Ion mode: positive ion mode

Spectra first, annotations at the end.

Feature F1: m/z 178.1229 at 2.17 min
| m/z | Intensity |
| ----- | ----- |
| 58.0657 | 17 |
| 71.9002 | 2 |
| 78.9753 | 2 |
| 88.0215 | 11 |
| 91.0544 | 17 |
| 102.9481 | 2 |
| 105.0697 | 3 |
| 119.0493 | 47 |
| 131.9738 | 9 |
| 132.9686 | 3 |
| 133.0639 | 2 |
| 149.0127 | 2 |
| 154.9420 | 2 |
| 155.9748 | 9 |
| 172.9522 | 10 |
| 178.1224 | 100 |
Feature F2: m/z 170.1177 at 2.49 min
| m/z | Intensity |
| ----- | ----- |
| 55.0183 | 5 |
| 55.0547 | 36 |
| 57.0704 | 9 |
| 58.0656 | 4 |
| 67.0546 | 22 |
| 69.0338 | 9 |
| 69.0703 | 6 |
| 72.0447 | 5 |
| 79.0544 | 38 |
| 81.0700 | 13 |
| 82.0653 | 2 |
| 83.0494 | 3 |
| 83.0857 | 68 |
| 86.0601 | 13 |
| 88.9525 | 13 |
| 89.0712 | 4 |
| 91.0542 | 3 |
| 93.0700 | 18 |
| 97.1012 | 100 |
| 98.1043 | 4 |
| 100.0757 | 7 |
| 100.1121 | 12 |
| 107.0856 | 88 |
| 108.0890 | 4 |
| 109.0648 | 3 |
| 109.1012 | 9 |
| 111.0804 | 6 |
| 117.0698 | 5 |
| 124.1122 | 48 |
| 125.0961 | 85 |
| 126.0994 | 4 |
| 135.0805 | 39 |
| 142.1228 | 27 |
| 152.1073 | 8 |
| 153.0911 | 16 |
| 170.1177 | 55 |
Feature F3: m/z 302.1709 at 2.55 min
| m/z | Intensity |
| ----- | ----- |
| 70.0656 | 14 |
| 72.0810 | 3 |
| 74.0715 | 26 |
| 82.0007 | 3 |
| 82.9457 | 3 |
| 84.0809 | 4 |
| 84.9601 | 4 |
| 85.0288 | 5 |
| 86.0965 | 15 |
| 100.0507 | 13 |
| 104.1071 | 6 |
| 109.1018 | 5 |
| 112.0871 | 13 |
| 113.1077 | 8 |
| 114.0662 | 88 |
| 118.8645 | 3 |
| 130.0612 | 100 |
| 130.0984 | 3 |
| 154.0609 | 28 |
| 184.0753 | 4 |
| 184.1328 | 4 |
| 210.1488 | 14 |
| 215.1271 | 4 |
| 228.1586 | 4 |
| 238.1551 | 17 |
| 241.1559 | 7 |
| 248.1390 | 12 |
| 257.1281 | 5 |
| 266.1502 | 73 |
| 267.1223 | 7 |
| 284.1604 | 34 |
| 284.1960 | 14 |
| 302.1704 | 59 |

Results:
F1 (178.1229): Composition C11H16NO+; not identified further. (p = 1.00).
Chance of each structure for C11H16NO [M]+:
trimethyl(phenacyl)azanium, C[N+](C)(C)CC(=O)c1ccccc1: 0.23
(3-formylphenyl)methyl-trimethylazanium, C[N+](C)(C)Cc1cccc(C=O)c1: 0.18
(2-formylphenyl)methyl-trimethylazanium, C[N+](C)(C)Cc1ccccc1C=O: 0.17
(4-formylphenyl)methyl-trimethylazanium, C[N+](C)(C)Cc1ccc(C=O)cc1: 0.04
something else: 0.38
Annotated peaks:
178.1224 C11H16NO+ (precursor)
133.0639 C9H9O+ (C2H7N lost)
119.0493 C8H7O+ (C3H9N lost)
105.0697 C8H9+ (C3H7NO lost)
91.0544 C7H7+ (C4H9NO lost)
58.0657 C3H8N+ (C8H8O lost)
F2 (170.1177): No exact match. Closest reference: Azelaic acid, O=C(O)CCCCCCCC(=O)O ([M+H-H2O]+ 171.1016), shifted by -0.9840 (+HN -O). 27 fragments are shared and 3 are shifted. That gives C9H16NO2+. Treat the relationship as a lead only.
Annotated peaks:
170.1177 C9H16NO2+ (precursor)
153.0911 C9H13O2+ (NH3 lost)
152.1073 C9H14NO+ (H2O lost)
135.0805 C9H11O+ (H2O + NH3 lost)
125.0961 C8H13O+ (CH3NO lost)
124.1122 C8H14N+ (CH2O2 lost)
111.0804 C7H11O+ (C2H5NO lost)
109.0648 C7H9O+ (C2H7NO lost)
107.0856 C8H11+ (CH5NO2 lost)
100.1121 C6H14N+ (C3H2O2 lost)
97.1012 C7H13+ (C2H3NO2 lost)
93.0700 C7H9+ (C2H7NO2 lost)
83.0857 C6H11+ (C3H5NO2 lost)
83.0494 C5H7O+ (C4H9NO lost)
82.0653 C5H8N+ (C4H8O2 lost)
81.0700 C6H9+ (C3H7NO2 lost)
79.0544 C6H7+ (C3H9NO2 lost)
72.0447 C3H6NO+ (C6H10O lost)
69.0703 C5H9+ (C4H7NO2 lost)
69.0338 C4H5O+ (C5H11NO lost)
67.0546 C5H7+ (C4H9NO2 lost)
58.0656 C3H8N+ (C6H8O2 lost)
55.0547 C4H7+ (C5H9NO2 lost)
55.0183 C3H3O+ (C6H13NO lost)
F3 (302.1709): Likely formula C13H23N3O5 ([M+H]+, ion C13H24N3O5+).
Annotated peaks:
302.1704 C13H24N3O5+ (precursor)
284.1604 C13H22N3O4+ (H2O lost)
266.1502 C13H20N3O3+ (2 H2O lost)
248.1390 C13H18N3O2+ (3 H2O lost)
241.1559 C12H21N2O3+ (CH3NO2 lost)
238.1551 C12H20N3O2+ (CH2O2 + H2O lost)
210.1488 C12H20NO2+ (CH4N2O3 lost)
184.1328 C10H18NO2+ (C3H6N2O3 lost)
154.0609 C6H8N3O2+ (C7H16O3 lost)
130.0612 C4H8N3O2+ (C9H16O3 lost)
114.0662 C4H8N3O+ (C9H16O4 lost)
113.1077 C6H13N2+ (C7H11NO5 lost)
112.0871 C5H10N3+ (C8H14O5 lost)
109.1018 C8H13+ (C5H11N3O5 lost)
104.1071 C5H14NO+ (C8H10N2O4 lost)
100.0507 C3H6N3O+
86.0965 C5H12N+
85.0288 C4H5O2+
70.0656 C4H8N+
